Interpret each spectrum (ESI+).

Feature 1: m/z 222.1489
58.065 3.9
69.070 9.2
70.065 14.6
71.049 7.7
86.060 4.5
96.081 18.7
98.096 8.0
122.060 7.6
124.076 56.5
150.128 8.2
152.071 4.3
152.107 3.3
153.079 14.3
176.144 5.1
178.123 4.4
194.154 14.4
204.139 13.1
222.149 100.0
The ion is C13H20NO2+. Retention time: 378 s.

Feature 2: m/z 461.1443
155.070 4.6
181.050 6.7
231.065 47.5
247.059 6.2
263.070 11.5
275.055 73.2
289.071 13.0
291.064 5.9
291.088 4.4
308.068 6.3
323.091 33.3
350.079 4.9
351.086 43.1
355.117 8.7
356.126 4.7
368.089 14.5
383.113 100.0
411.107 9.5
Fragment formulas: 383.113 C21H19O7+, 275.055 C14H11O6+, 231.065 C13H11O4+. Ion C23H25O10+, likely [M+H]+ of C23H24O10; structure open. Likely class: Aryltetralin lignans. Retention time: 380 s.
Possible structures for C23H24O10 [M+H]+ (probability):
COC(=O)C1C(C(=O)O)=Cc2cc(OC)c(O)c(OC)c2C1c1cc(OC)c(O)c(OC)c1 (in silico): 0.11
something else: 0.89

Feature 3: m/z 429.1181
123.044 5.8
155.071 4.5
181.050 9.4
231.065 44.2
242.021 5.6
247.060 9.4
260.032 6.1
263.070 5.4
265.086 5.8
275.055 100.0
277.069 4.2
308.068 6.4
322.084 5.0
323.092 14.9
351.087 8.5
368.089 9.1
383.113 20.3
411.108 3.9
Fragments: 275.055 C14H11O6+, 231.065 C13H11O4+. The ion is C22H21O9+. Retention time: 380 s.

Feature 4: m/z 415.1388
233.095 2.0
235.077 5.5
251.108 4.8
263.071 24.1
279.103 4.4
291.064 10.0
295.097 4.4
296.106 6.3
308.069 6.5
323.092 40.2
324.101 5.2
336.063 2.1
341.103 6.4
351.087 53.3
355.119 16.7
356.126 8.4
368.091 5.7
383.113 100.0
Assigned ions: 383.113 C21H19O7+, 355.119 C20H19O6+, 351.087 C20H15O6+, 323.092 C19H15O5+, 295.097 C18H15O4+, 263.071 C17H11O3+. Ion C22H23O8+, likely [M+H]+ of C22H22O8; structure open. Retention time: 381 s.
Possible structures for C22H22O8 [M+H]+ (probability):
COC(=O)C=Cc1cc(OC)c2c(c1)C(C(=O)OC)C(c1ccc(O)c(OC)c1)O2: 0.11
COC(=O)C=Cc1cc(C=CC(=O)OC)c(C=CC(=O)OC)cc1C=CC(=O)OC: 0.04
COC(=O)C=Cc1cc(OC)c(O)c(-c2cc(C=CC(=O)OC)cc(OC)c2O)c1: 0.03
something else: 0.82

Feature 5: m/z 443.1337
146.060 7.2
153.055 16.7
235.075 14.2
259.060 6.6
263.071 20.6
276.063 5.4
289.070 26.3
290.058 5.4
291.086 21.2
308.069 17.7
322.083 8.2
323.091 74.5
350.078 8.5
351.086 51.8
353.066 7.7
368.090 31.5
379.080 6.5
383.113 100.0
Fragments: 383.113 C21H19O7+, 323.091 C19H15O5+. The ion is C23H23O9+. Retention time: 382 s.

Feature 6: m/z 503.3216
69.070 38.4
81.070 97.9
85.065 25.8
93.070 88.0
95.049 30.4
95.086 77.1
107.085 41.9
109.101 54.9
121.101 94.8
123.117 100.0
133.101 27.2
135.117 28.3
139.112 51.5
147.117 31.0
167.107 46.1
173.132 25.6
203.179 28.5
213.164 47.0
Peaks explained: 123.117 C9H15+, 121.101 C9H13+, 81.070 C6H9+. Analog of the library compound (C=C1C(OC2OC(CO)C(O)C(O)C2O)CC2C(C)(C)C(O)CCC2(C)C1CCC(C)=CCO); mass difference +18.0106, +H2O. Ion formula C26H47O9+. The scaffold is a hypothesis. Retention time: 383 s.

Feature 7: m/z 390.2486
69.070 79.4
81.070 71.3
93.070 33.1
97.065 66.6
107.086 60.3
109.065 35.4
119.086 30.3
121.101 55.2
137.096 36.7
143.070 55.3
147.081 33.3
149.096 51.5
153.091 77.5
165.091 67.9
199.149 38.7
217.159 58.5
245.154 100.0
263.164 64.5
Peaks explained: 245.154 C16H21O2+, 153.091 C9H13O2+, 69.070 C5H9+. Ion C19H36NO7+, likely [M+NH4]+ of C19H32O7; structure open. Retention time: 384 s.

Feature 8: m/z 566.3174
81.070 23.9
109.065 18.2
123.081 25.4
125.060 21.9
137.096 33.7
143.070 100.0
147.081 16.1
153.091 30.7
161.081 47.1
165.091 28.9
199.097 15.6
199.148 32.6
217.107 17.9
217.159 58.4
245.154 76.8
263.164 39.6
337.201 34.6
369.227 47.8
Fragments: 369.227 C20H33O6+, 245.154 C16H21O2+, 217.159 C15H21O+, 143.070 C7H11O3+. Ion C26H48NO12+, likely [M+NH4]+ of C26H44O12; structure open. Retention time: 385 s.

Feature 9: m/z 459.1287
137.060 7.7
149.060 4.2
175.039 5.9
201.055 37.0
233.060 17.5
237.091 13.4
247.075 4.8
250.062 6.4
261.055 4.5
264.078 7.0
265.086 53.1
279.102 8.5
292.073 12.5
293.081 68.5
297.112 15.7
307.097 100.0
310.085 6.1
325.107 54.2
Peaks explained: 307.097 C19H15O4+, 293.081 C18H13O4+. Ion C23H23O10+, likely [M+H]+ of C23H22O10; structure open. Retention time: 386 s.

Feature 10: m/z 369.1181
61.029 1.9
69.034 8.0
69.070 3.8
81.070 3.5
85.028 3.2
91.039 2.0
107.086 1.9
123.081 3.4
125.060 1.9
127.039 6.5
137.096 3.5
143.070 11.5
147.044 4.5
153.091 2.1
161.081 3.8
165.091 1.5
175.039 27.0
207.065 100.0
Fragments: 207.065 C11H11O4+, 175.039 C10H7O3+, 143.070 C7H11O3+. The ion is C17H21O9+. Likely class: Cinnamic acids and derivatives. Retention time: 387 s.

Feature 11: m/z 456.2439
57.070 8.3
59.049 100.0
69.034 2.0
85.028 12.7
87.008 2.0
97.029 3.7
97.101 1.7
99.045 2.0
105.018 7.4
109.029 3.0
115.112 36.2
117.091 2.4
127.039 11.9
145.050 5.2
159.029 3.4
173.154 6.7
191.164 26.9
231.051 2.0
Fragments: 191.164 C10H23O3+, 115.112 C7H15O+, 59.049 C3H7O+. Ion C19H38NO11+, likely [M+NH4]+ of C19H34O11; structure open. Likely class: Fatty Acyls. Retention time: 388 s.

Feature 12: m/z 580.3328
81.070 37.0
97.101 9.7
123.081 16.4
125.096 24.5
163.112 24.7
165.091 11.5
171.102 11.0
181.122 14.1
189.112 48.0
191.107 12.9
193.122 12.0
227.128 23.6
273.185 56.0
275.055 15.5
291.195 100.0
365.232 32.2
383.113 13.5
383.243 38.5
Main product ions: 291.195 C18H27O3+, 273.185 C18H25O2+, 189.112 C9H17O4+. Ion C27H50NO12+, likely [M+NH4]+ of C27H46O12; structure open. Retention time: 389 s.

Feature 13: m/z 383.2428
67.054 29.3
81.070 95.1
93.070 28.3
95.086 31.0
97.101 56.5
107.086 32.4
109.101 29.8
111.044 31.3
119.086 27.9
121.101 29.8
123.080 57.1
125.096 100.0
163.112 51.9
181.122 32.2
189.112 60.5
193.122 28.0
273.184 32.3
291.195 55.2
Main product ions: 291.195 C18H27O3+, 189.112 C9H17O4+, 125.096 C8H13O+, 123.080 C8H11O+, 97.101 C7H13+, 81.070 C6H9+. The ion is C21H35O6+. Retention time: 390 s.

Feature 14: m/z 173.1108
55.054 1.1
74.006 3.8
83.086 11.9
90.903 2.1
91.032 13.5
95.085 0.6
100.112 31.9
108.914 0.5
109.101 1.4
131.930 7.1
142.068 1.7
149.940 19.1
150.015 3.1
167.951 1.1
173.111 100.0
Fragments: 142.068 C7H12NS+, 109.101 C8H13+, 100.112 C6H14N+, 91.032 C2H7N2S+, 83.086 C6H11+, 74.006 C2H4NS+. Ion C8H17N2S+, likely [M+H]+ of C8H16N2S; structure open. Retention time: 395 s.
Possible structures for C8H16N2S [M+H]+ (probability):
1-cyclohexyl-3-methylthiourea, CNC(=S)NC1CCCCC1: 0.44
something else: 0.56

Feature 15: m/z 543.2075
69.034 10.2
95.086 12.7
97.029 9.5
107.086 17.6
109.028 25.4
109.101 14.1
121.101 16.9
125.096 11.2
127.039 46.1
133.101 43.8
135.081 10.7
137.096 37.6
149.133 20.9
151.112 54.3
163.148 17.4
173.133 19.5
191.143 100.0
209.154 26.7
Peaks explained: 191.143 C13H19O+, 151.112 C10H15O+, 133.101 C10H13+, 127.039 C6H7O3+. The ion is C25H35O13+. Retention time: 396 s.

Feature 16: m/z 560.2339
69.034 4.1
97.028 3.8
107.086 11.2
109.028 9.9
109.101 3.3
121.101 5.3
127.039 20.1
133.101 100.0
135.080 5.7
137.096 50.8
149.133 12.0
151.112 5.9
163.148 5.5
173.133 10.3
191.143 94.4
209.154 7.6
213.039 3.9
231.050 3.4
Fragment formulas: 191.143 C13H19O+, 137.096 C9H13O+, 133.101 C10H13+, 127.039 C6H7O3+. Ion C25H38NO13+, likely [M+NH4]+ of C25H34O13; structure open. Retention time: 396 s.
Possible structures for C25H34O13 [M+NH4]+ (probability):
CC1=CC(=O)CC(C)(C)C1C=CC(C)OC1OC(COC(=O)CC(=O)O)C(O)C(OC(=O)CC(=O)O)C1O (in silico): 0.11
something else: 0.89

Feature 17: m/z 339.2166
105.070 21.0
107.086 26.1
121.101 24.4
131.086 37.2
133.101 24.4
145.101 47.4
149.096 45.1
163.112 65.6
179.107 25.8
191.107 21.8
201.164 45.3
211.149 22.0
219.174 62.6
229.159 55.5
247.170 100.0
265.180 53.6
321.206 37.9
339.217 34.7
Fragment formulas: 247.170 C16H23O2+, 219.174 C15H23O+, 163.112 C11H15O+. The ion is C19H31O5+. Retention time: 396 s.

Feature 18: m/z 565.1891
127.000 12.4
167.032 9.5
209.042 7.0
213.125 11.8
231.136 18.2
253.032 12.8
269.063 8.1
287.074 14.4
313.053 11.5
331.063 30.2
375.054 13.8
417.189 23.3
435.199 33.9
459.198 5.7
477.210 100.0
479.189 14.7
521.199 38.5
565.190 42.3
Assigned ions: 521.199 C24H34NaO11+, 477.210 C23H34NaO9+, 435.199 C21H32NaO8+. Ion C25H34NaO13+, likely [M+Na]+ of C25H34O13; structure open. Retention time: 398 s.
Possible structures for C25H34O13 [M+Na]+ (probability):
CC1=CC(=O)CC(C)(C)C1C=CC(C)OC1OC(COC(=O)CC(=O)O)C(O)C(OC(=O)CC(=O)O)C1O (in silico): 0.13
something else: 0.87

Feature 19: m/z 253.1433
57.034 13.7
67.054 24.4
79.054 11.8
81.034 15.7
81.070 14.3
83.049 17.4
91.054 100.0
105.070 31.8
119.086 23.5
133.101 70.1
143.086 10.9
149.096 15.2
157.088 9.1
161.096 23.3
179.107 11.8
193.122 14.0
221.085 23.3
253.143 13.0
Fragments: 133.101 C10H13+, 105.070 C8H9+, 91.054 C7H7+. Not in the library, but it fragments like Jasmonic acid (CCC=CCC1C(=O)CCC1CC(=O)O) offset by +42.0106 = +C2H2O. Formula C14H20O4, [M+H]+. Treat the relationship as a lead only. Retention time: 398 s.

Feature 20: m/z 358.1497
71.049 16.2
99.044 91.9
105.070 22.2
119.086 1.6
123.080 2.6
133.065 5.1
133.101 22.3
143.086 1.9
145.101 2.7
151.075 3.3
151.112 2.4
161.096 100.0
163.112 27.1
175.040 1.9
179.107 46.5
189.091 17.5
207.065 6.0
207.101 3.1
Fragments: 179.107 C11H15O2+, 163.112 C11H15O+, 161.096 C11H13O+, 99.044 C5H7O2+. Ion C16H24NO8+, likely [M+NH4]+ of C16H20O8; structure open. Retention time: 400 s.

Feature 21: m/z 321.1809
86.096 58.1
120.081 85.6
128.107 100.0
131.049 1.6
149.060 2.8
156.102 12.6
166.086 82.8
Assigned ions: 166.086 C9H12NO2+, 156.102 C8H14NO2+, 128.107 C7H14NO+, 120.081 C8H10N+, 86.096 C5H12N+. Ion C17H25N2O4+, likely [M+H]+ of C17H24N2O4; structure open. Retention time: 402 s.
Possible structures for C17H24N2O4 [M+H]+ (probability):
CC(=O)NC(CC(C)C)C(=O)NC(Cc1ccccc1)C(=O)O: 0.20
CCC(C)C(NC(C)=O)C(=O)NC(Cc1ccccc1)C(=O)O (in silico): 0.16
something else: 0.64

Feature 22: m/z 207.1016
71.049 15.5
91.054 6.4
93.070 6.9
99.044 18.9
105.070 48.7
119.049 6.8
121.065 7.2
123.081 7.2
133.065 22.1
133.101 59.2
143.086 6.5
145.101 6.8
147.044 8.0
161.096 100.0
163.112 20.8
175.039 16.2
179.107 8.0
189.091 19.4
Peaks explained: 161.096 C11H13O+, 133.101 C10H13+. The ion is C12H15O3+. Retention time: 403 s.

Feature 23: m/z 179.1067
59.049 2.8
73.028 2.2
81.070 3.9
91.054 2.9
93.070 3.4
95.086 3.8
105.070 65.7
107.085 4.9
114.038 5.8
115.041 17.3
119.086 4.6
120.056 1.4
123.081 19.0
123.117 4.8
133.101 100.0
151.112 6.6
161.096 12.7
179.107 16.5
Peaks explained: 161.096 C11H13O+, 151.112 C10H15O+, 133.101 C10H13+, 123.081 C8H11O+, 107.085 C8H11+, 105.070 C8H9+. The ion is C11H15O2+. Retention time: 403 s.

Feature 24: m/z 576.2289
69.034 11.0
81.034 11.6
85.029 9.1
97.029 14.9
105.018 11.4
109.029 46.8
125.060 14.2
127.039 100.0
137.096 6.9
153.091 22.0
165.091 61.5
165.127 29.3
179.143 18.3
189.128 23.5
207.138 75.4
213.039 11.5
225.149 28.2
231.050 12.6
Ion C25H38NO14+, likely [M+NH4]+ of C25H34O14; structure open. Retention time: 405 s.

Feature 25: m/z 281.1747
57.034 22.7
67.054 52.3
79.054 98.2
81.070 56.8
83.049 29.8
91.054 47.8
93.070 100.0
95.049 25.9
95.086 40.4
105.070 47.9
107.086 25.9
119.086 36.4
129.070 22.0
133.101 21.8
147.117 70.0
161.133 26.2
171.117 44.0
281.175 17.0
Peaks explained: 93.070 C7H9+, 79.054 C6H7+. The ion is C16H25O4+. Retention time: 407 s.

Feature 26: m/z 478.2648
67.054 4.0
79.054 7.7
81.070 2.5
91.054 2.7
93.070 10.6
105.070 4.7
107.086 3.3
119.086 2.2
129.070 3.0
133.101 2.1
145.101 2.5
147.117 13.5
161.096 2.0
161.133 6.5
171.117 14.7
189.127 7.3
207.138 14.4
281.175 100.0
Peaks explained: 281.175 C16H25O4+, 207.138 C13H19O2+, 171.117 C13H15+, 147.117 C11H15+. Ion C22H40NO10+, likely [M+NH4]+ of C22H36O10; structure open. Retention time: 408 s.

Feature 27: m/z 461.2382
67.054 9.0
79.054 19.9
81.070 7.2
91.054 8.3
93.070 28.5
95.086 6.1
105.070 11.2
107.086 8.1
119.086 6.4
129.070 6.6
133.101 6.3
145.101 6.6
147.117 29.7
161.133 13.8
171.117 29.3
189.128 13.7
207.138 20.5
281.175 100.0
Fragments: 281.175 C16H25O4+, 147.117 C11H15+. Ion C22H37O10+, likely [M+H]+ of C22H36O10; structure open. Retention time: 408 s.

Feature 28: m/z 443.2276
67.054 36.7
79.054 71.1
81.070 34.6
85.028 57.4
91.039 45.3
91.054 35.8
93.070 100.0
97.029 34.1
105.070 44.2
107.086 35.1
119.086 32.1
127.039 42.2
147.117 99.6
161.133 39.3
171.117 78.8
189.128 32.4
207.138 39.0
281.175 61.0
The ion is C22H35O9+. Retention time: 409 s.

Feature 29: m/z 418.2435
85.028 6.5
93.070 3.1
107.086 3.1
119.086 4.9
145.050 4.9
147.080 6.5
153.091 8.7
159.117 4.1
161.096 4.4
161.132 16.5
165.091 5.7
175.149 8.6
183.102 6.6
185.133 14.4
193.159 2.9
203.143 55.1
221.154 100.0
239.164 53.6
Fragment formulas: 239.164 C14H23O3+, 221.154 C14H21O2+, 203.143 C14H19O+, 185.133 C14H17+, 161.132 C12H17+, 153.091 C9H13O2+. Ion C20H36NO8+, likely [M+NH4]+ of C20H32O8; structure open. Retention time: 410 s.

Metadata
Source: Arabidopsis thaliana
MS platform: Q Exactive
Sample: genotype: tt4-2 mutant
Dataset: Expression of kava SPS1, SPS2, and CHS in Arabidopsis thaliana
Tags: kava, Piper methysticum
MassIVE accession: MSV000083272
